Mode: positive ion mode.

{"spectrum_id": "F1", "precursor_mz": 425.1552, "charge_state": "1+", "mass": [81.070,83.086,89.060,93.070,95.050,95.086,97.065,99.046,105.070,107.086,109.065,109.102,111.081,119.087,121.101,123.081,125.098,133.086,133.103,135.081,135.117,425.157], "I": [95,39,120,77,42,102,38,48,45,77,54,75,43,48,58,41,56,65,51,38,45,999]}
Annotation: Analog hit: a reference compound | CC(=O)OC1C(O)C(C)(O)C(C=CC(=O)O)C2(C)CCCC(C)(C)C12 | [M+K]+ | delta +31.9898 | +O2. Likely C19H30O8, observed as [M+K]+. The link is tentative. Retention 5.0 min.
Fragment ions: 425.157 precursor; 135.117 C10H15+; 111.081 C7H11O+; 109.102 C8H13+; 109.065 C7H9O+; 107.086 C8H11+; 105.070 C8H9+; 97.065 C6H9O+; 95.086 C7H11+; 95.050 C6H7O+; 93.070 C7H9+; 89.060 C4H9O2+; 83.086 C6H11+; 81.070 C6H9+

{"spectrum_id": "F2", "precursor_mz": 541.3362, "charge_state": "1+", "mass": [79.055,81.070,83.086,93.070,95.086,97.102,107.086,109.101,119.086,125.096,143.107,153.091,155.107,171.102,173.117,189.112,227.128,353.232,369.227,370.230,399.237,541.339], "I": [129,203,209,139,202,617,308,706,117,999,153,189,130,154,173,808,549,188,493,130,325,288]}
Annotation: Precursor ion composition C29H49O9+; no structure assigned. Retention 5.1 min.
Fragment ions: 541.339 precursor; 399.237 C21H35O7+; 369.227 C20H33O6+; 353.232 C20H33O5+; 227.128 C12H19O4+; 189.112 C9H17O4+; 173.117 C9H17O3+; 171.102 C9H15O3+; 155.107 C9H15O2+; 153.091 C9H13O2+; 143.107 C8H15O2+; 119.086 C9H11+; 109.101 C8H13+; 107.086 C8H11+; 97.102 C7H13+; 95.086 C7H11+; 93.070 C7H9+; 83.086 C6H11+; 81.070 C6H9+; 79.055 C6H7+

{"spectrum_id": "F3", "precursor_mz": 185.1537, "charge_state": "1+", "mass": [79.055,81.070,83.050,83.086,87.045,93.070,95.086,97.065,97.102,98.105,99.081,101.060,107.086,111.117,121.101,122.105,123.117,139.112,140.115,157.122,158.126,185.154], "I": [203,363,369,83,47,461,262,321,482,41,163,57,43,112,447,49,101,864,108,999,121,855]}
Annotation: Composition C11H21O2+; not identified further. (p = 0.99). Retention 5.1 min.
Fragment ions: 185.154 precursor; 157.122 C9H17O2+ loss of C2H4; 139.112 C9H15O+ loss of C2H6O; 123.117 C9H15+ loss of C2H6O2; 111.117 C8H15+ loss of C3H6O2; 107.086 C8H11+ loss of C3H10O2; 101.060 C5H9O2+ loss of C6H12; 99.081 C6H11O+ loss of C5H10O; 97.102 C7H13+ loss of C4H8O2; 97.065 C6H9O+ loss of C5H12O; 95.086 C7H11+ loss of C4H10O2; 93.070 C7H9+ loss of C4H12O2; 87.045 C4H7O2+ loss of C7H14; 83.086 C6H11+; 83.050 C5H7O+; 81.070 C6H9+; 79.055 C6H7+

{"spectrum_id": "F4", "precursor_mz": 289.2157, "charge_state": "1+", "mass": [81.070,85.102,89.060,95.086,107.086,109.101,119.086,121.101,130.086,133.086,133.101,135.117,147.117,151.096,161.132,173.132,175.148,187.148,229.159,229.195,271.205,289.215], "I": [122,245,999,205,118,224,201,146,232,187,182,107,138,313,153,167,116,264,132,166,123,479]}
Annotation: Composition C19H29O2+; not identified further. (p = 0.99). Retention 5.2 min.
Fragment ions: 289.215 precursor; 271.205 C19H27O+ loss of H2O; 229.195 C17H25+ loss of C2H4O2; 229.159 C16H21O+ loss of C3H8O; 187.148 C14H19+; 175.148 C13H19+; 173.132 C13H17+; 161.132 C12H17+; 147.117 C11H15+; 135.117 C10H15+; 119.086 C9H11+; 109.101 C8H13+; 107.086 C8H11+; 95.086 C7H11+; 85.102 C6H13+; 81.070 C6H9+

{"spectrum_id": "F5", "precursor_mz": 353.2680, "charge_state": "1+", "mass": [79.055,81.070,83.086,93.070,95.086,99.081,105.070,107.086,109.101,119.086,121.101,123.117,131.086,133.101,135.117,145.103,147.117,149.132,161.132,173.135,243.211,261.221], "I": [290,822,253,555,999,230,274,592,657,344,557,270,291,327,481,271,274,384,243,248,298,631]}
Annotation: Ion C21H37O4+, likely [M+H]+ of C21H36O4; structure open. (p = 0.99). Retention 5.1 min.
Fragment ions: 261.221 C18H29O+ loss of C3H8O3; 243.211 C18H27+; 161.132 C12H17+; 149.132 C11H17+; 147.117 C11H15+; 135.117 C10H15+; 131.086 C10H11+; 123.117 C9H15+; 119.086 C9H11+; 109.101 C8H13+; 107.086 C8H11+; 105.070 C8H9+; 99.081 C6H11O+; 95.086 C7H11+; 93.070 C7H9+; 83.086 C6H11+; 81.070 C6H9+; 79.055 C6H7+

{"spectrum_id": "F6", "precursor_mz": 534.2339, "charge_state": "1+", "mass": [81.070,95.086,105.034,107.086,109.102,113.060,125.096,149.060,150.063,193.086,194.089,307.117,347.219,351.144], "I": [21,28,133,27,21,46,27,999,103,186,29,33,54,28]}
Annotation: Ion C27H36NO10+, likely [M+NH4]+ of C27H32O10; structure open. Class: Benzene and substituted derivatives. (p = 0.91). Retention 5.2 min.
Possible structures for C27H32O10 [M+NH4]+ (probability): O=C(CCCC(=O)OCCOCCOC(=O)c1ccccc1)OCCOCCOC(=O)c1ccccc1 (in silico): 0.17; CC(CC(=O)OCCOCCOC(=O)c1ccccc1)C(=O)OCCOCCOC(=O)c1ccccc1 (in silico): 0.03; other: 0.80
Fragment ions: 193.086 C11H13O3+; 149.060 C9H9O2+; 113.060 C6H9O2+; 105.034 C7H5O+

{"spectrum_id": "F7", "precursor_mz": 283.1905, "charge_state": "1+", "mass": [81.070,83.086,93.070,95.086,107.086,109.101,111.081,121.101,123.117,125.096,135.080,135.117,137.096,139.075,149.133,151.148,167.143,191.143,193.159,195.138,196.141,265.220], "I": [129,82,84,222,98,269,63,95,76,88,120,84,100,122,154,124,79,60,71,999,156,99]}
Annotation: Ion C16H27O4+, likely [M+H]+ of C16H26O4; structure open. (p = 0.92). Retention 5.1 min.
Fragment ions: 195.138 C12H19O2+ loss of C4H8O2; 193.159 C13H21O+ loss of C3H6O3; 191.143 C13H19O+ loss of C3H8O3; 167.143 C11H19O+; 151.148 C11H19+; 149.133 C11H17+; 139.075 C8H11O2+; 137.096 C9H13O+; 135.117 C10H15+; 123.117 C9H15+; 111.081 C7H11O+; 109.101 C8H13+; 107.086 C8H11+; 95.086 C7H11+; 93.070 C7H9+; 83.086 C6H11+; 81.070 C6H9+

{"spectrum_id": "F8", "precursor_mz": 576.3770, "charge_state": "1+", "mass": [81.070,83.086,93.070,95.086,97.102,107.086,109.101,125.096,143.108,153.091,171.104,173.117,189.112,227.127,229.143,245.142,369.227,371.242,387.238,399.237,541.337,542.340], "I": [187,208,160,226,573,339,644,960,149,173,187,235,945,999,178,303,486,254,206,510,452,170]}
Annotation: Composition C29H54NO10+; not identified further. (p = 0.96). Retention 5.0 min.
Fragment ions: 541.337 C29H49O9+ loss of H2O + NH3; 399.237 C21H35O7+; 387.238 C20H35O7+; 371.242 C20H35O6+; 369.227 C20H33O6+; 245.142 C15H19NO2+•; 229.143 C12H21O4+; 227.127 C12H19O4+; 189.112 C9H17O4+; 173.117 C9H17O3+; 171.104 C12H13N+•; 153.091 C9H13O2+; 109.101 C8H13+; 107.086 C8H11+; 97.102 C7H13+; 95.086 C7H11+; 93.070 C7H9+; 83.086 C6H11+; 81.070 C6H9+

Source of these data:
Listed for the study as a whole: Homo sapiens, environmental samples
Acquired on: Orbitrap (Q-Exactive)
Study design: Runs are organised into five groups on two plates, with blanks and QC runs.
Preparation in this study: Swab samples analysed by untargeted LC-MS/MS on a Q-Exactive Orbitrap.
Material: swab
